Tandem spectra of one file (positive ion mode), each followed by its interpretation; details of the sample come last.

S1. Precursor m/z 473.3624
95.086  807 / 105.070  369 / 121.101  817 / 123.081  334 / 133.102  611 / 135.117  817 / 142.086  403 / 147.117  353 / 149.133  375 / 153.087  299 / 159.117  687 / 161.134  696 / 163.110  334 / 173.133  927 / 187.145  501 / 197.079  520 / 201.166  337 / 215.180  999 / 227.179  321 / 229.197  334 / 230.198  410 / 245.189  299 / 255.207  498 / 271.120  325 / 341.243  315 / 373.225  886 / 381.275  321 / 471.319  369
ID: Composition C30H49O4+; not identified further. (p = 0.99). Retention 431 s.

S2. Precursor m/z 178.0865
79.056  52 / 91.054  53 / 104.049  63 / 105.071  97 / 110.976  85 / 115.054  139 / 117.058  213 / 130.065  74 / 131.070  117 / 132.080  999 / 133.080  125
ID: Main product ions: 132.080 C9H10N+, 130.065 C9H8N+, 115.054 C9H7+, 104.049 C7H6N+. Likely formula C10H11NO2 ([M+H]+, ion C10H12NO2+). (p = 0.98). Retention 176 s.
Chance of each structure for C10H11NO2 [M+H]+: 1,2,3,4-tetrahydroquinoline-2-carboxylic acid, O=C(O)C1CCc2ccccc2N1 (44%) | 1,2,3,4-tetrahydroquinolin-2-yl formate, O=COC1CCc2ccccc2N1 (4%) | none of these (52%)

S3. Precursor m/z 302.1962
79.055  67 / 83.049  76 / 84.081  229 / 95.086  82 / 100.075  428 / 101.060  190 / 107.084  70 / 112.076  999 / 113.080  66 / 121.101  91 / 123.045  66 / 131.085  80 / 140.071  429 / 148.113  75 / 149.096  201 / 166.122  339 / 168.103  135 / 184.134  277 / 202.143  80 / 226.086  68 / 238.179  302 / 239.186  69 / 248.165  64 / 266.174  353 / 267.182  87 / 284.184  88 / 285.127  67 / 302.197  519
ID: Composition C15H28NO5+; not identified further. (p = 0.92). Retention 180 s.

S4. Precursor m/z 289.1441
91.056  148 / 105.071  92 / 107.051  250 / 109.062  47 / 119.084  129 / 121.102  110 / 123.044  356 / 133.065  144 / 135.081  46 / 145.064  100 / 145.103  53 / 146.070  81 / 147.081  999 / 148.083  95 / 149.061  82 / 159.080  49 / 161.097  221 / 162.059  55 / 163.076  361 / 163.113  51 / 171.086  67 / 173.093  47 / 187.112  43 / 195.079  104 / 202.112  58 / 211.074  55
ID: Assigned ions: 163.076 C10H11O2+, 161.097 C11H13O+, 147.081 C10H11O+, 133.065 C9H9O+, 123.044 C7H7O2+, 121.102 C9H13+. Likely formula C17H20O4 ([M+H]+, ion C17H21O4+). (p = 0.91). Retention 228 s.

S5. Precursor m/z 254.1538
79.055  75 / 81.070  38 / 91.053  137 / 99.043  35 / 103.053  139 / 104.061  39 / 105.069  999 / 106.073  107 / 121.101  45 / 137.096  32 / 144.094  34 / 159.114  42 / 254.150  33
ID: Composition C17H20NO+; not identified further. (p = 1.00). Retention 318 s.

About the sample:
Species: Ceratotherium simum simum
Mass spectrometer: maXis
Preparation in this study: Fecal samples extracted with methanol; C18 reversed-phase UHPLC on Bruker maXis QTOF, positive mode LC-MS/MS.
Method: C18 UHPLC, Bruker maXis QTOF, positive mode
Material: feces
Extract: methanol
Data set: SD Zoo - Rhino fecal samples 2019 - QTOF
